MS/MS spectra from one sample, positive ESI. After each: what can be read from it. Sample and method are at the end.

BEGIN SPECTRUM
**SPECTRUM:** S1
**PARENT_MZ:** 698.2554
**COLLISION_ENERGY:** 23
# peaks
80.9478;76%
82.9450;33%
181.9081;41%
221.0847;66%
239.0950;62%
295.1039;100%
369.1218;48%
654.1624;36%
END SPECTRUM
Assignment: No annotation. Eluted at 145 s.

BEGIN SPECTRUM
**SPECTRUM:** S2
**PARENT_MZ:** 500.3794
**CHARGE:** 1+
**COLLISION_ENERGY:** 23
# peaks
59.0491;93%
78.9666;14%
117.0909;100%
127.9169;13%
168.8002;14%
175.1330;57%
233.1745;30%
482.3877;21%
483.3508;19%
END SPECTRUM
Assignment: PPG (8), CC(O)COC(C)COC(C)COC(C)COC(C)COC(C)COC(C)COC(C)CO; C24H50O9, [M+NH4]+. No standard was run. Class: Organooxygen compounds. Eluted at 144 s.
Fragment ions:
- 59.0491 C3H7O+
- 117.0909 C6H13O2+
- 175.1330 C9H19O3+
- 233.1745 C12H25O4+
Structure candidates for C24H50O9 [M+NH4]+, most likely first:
- 92% PPG (8), CC(O)COC(C)COC(C)COC(C)COC(C)COC(C)COC(C)COC(C)CO
- 8% other

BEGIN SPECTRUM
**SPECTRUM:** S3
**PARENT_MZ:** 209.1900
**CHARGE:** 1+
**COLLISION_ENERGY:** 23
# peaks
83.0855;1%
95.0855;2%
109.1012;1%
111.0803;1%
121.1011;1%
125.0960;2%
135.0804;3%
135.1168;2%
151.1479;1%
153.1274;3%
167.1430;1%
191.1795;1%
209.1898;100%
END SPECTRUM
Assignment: Composition C14H25O+; not identified further. Eluted at 166 s.
Fragment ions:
- 83.0855 C6H11+
- 95.0855 C7H11+
- 109.1012 C8H13+
- 111.0803 C7H11O+
- 121.1011 C9H13+
- 125.0960 C8H13O+
- 135.1168 C10H15+
- 151.1479 C11H19+
- 153.1274 C10H17O+
- 167.1430 C11H19O+
- 191.1795 C14H23+
- 209.1898 precursor
Structure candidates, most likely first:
- 30% 2,4,7,9-Tetramethyl-5-decyne-4,7-diol, CC(C)CC(C)(O)C#CC(C)(O)CC(C)C as [M+H-H2O]+
- 6% 1,3a,7,7,7a-pentamethyl-3,4,5,6-tetrahydro-1H-inden-2-one, CC1C(=O)CC2(C)CCCC(C)(C)C12C as [M+H]+
- 3% 2-hexyl-4,4-dimethylcyclohex-2-en-1-one, CCCCCCC1=CC(C)(C)CCC1=O as [M+H]+
- 3% 3-hexyl-5,5-dimethylcyclohex-2-en-1-one, CCCCCCC1=CC(=O)CC(C)(C)C1 as [M+H]+
- 58% other

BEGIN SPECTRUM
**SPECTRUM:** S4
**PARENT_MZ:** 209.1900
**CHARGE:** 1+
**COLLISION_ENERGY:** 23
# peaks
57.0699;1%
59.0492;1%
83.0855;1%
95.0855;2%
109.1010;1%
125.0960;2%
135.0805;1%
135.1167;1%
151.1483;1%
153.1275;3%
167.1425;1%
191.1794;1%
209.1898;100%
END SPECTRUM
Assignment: Composition C14H25O+; not identified further. Eluted at 156 s.
Fragment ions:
- 57.0699 C4H9+
- 59.0492 C3H7O+
- 83.0855 C6H11+
- 95.0855 C7H11+
- 109.1010 C8H13+
- 125.0960 C8H13O+
- 135.1167 C10H15+
- 151.1483 C11H19+
- 153.1275 C10H17O+
- 167.1425 C11H19O+
- 191.1794 C14H23+
- 209.1898 precursor

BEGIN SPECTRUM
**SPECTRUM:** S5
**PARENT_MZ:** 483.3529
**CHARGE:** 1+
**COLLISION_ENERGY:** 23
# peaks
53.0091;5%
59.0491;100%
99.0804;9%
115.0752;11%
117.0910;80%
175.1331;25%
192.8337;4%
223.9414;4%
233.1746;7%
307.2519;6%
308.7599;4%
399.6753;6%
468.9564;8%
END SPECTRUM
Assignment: [M+H]+, C24H50O9, CC(O)COC(C)COC(C)COC(C)COC(C)COC(C)COC(C)COC(C)CO, PPG (8) [level 2]. Eluted at 112 s.
Fragment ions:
- 59.0491 C3H7O+
- 99.0804 C6H11O+
- 115.0752 C6H11O2+
- 117.0910 C6H13O2+
- 175.1331 C9H19O3+
- 233.1746 C12H25O4+

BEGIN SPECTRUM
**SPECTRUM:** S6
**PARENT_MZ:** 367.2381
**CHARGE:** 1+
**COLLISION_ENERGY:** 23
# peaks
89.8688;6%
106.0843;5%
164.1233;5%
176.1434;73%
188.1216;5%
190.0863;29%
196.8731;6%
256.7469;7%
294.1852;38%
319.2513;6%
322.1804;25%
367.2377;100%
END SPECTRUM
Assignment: 2-Benzyl-2-dimethylamino-1-(4-morpholinophenyl)-1-butanone, CCC(Cc1ccccc1)(C(=O)c1ccc(N2CCOCC2)cc1)N(C)C; C23H30N2O2, [M+H]+. No standard was run. Class: Oxazinanes. Eluted at 163 s.
Fragment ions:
- 176.1434 C12H18N+
- 190.0863 C11H12NO2+
- 294.1852 C20H24NO+
- 322.1804 C21H24NO2+
- 367.2377 precursor
Structure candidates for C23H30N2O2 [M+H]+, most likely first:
- 91% 2-Benzyl-2-dimethylamino-1-(4-morpholinophenyl)-1-butanone, CCC(Cc1ccccc1)(C(=O)c1ccc(N2CCOCC2)cc1)N(C)C
- 9% other

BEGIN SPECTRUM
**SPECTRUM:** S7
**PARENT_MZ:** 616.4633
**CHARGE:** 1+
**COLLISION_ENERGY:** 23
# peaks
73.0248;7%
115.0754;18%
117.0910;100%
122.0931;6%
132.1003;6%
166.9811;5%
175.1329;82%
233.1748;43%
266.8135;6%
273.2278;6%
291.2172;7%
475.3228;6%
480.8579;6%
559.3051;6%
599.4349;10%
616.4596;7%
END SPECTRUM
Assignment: [M+NH4]+ of C30H62O11: PPG (10), CC(O)COC(C)COC(C)COC(C)COC(C)COC(C)COC(C)COC(C)COC(C)COC(C)CO, or an isomer much like it. Class: Organooxygen compounds. Eluted at 144 s.
Fragment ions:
- 115.0754 C6H11O2+
- 117.0910 C6H13O2+
- 175.1329 C9H19O3+
- 233.1748 C12H25O4+
- 291.2172 C15H31O5+
- 599.4349 C30H63O11+
- 616.4596 precursor
Structure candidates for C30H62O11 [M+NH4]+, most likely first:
- 46% PPG (10), CC(O)COC(C)COC(C)COC(C)COC(C)COC(C)COC(C)COC(C)COC(C)COC(C)CO
- 10% CC(O)COC(C)COC(C)COC(C)COC(C)COCC(C)OCC(C)OCC(C)OCC(C)OCC(C)O
- 44% other

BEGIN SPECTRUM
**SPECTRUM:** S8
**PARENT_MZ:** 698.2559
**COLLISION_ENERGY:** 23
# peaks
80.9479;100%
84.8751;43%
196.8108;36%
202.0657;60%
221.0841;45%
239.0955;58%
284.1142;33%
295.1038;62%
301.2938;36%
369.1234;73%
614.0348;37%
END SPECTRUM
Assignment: Unknown. Eluted at 156 s.

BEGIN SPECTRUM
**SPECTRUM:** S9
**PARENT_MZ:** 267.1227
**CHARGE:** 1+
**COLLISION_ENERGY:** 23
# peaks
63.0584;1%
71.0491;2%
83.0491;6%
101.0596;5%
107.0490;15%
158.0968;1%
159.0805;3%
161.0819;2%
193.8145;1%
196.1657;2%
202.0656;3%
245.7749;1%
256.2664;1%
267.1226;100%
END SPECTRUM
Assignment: Composition C14H19O5+; not identified further. Eluted at 130 s.
Fragment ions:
- 71.0491 C4H7O+
- 83.0491 C5H7O+
- 101.0596 C5H9O2+
- 107.0490 C7H7O+
- 159.0805 C11H11O+
- 267.1226 precursor

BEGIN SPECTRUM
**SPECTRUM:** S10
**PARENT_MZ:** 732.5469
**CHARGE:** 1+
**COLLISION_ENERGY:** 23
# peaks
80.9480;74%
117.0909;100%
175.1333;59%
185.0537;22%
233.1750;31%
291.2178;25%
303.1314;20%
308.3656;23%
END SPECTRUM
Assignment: Composition C36H78NO13+; not identified further. Class: Organooxygen compounds. Eluted at 148 s.
Fragment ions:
- 117.0909 C6H13O2+
- 175.1333 C9H19O3+
- 233.1750 C12H25O4+
- 303.1314 C13H21NO7+•

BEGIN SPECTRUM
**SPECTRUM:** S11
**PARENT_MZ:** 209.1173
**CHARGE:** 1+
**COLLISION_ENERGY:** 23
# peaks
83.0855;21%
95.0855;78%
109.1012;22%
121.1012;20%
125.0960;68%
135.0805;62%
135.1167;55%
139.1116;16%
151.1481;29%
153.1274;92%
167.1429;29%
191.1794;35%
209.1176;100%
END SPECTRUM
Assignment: Composition C12H17O3+; not identified further. Eluted at 160 s.
Fragment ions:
- 83.0855 C6H11+
- 95.0855 C7H11+
- 109.1012 C8H13+
- 121.1012 C9H13+
- 125.0960 C8H13O+
- 135.0805 C9H11O+
- 135.1167 C10H15+
- 139.1116 C9H15O+
- 153.1274 C10H17O+
- 209.1176 precursor

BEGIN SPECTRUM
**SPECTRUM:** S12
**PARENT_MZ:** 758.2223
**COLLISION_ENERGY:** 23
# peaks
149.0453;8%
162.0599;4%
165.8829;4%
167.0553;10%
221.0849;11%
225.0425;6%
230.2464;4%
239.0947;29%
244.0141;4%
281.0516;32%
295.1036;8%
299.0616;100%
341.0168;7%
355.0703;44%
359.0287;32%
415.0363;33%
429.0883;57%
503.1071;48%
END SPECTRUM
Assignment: Unknown. Eluted at 109 s.

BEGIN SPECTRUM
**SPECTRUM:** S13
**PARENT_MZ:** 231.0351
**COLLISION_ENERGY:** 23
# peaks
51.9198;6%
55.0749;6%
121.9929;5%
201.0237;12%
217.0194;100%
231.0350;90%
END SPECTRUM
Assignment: Unassigned. Eluted at 169 s.

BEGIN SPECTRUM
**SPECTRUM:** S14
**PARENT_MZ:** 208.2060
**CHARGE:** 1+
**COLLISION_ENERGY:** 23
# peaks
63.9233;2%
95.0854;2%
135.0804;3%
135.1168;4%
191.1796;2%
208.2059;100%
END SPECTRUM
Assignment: Composition C14H26N+; not identified further. Eluted at 151 s.
Fragment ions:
- 95.0854 C7H11+
- 135.1168 C10H15+
- 191.1796 C14H23+
- 208.2059 precursor

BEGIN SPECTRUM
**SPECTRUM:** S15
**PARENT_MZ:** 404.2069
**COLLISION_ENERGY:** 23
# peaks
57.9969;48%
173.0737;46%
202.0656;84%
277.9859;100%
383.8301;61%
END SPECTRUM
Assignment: Unknown. Eluted at 164 s.

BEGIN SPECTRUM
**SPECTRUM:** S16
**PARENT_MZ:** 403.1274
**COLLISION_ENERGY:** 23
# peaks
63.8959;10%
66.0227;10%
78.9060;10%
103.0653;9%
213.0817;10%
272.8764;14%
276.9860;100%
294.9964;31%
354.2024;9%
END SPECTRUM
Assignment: Unassigned. Eluted at 148 s.

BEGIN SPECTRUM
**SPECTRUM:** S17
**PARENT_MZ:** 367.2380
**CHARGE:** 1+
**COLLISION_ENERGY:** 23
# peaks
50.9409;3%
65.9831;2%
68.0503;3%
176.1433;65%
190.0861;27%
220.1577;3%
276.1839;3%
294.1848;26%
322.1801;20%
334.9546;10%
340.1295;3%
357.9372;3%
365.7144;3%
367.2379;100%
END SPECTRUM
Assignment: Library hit: 2-Benzyl-2-dimethylamino-1-(4-morpholinophenyl)-1-butanone; C23H30N2O2; [M+H]+; CCC(Cc1ccccc1)(C(=O)c1ccc(N2CCOCC2)cc1)N(C)C. Eluted at 138 s.
Fragment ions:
- 176.1433 C12H18N+
- 190.0861 C11H12NO2+
- 294.1848 C20H24NO+
- 322.1801 C21H24NO2+
- 367.2379 precursor

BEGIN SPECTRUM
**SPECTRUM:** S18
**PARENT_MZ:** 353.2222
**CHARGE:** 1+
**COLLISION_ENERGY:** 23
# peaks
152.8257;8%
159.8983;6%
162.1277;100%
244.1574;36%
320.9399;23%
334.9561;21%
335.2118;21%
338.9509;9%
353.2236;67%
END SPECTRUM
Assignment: Composition C22H29N2O2+; not identified further. Class: Oxazinanes. Eluted at 105 s.
Fragment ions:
- 162.1277 C11H16N+
- 244.1574 C15H20N2O+•
- 335.2118 C22H27N2O+
- 353.2236 precursor

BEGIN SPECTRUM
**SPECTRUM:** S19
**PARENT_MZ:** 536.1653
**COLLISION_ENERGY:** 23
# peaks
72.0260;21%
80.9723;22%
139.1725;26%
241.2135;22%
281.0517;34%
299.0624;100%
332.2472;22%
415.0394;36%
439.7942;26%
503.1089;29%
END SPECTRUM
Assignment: No confident match or formula. Eluted at 135 s.

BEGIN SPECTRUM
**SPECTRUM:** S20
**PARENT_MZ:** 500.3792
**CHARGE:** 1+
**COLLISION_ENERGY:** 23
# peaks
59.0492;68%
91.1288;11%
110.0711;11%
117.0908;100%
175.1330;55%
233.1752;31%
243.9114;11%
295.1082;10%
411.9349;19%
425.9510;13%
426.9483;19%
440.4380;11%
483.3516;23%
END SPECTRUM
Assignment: PPG (8), CC(O)COC(C)COC(C)COC(C)COC(C)COC(C)COC(C)COC(C)CO; C24H50O9, [M+NH4]+. No standard was run. Class: Organooxygen compounds. Eluted at 108 s.
Fragment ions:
- 59.0492 C3H7O+
- 117.0908 C6H13O2+
- 175.1330 C9H19O3+
- 233.1752 C12H25O4+
- 483.3516 C24H51O9+
Structure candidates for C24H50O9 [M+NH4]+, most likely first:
- 90% PPG (8), CC(O)COC(C)COC(C)COC(C)COC(C)COC(C)COC(C)COC(C)CO
- 10% other

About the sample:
Source: Homo sapiens
Instrument: Thermo Orbitrap Exploris 240
Run details: material: cultured fibroblast cells; time: 72 hours post infection; treatment: mock infection; strain: HFF-hTERT fibroblasts; infection status: Uninfected; chromatography: Reversed phase; Phenomenex Kinetex C18 (100 x 2.1mm,2.6um)
Dataset: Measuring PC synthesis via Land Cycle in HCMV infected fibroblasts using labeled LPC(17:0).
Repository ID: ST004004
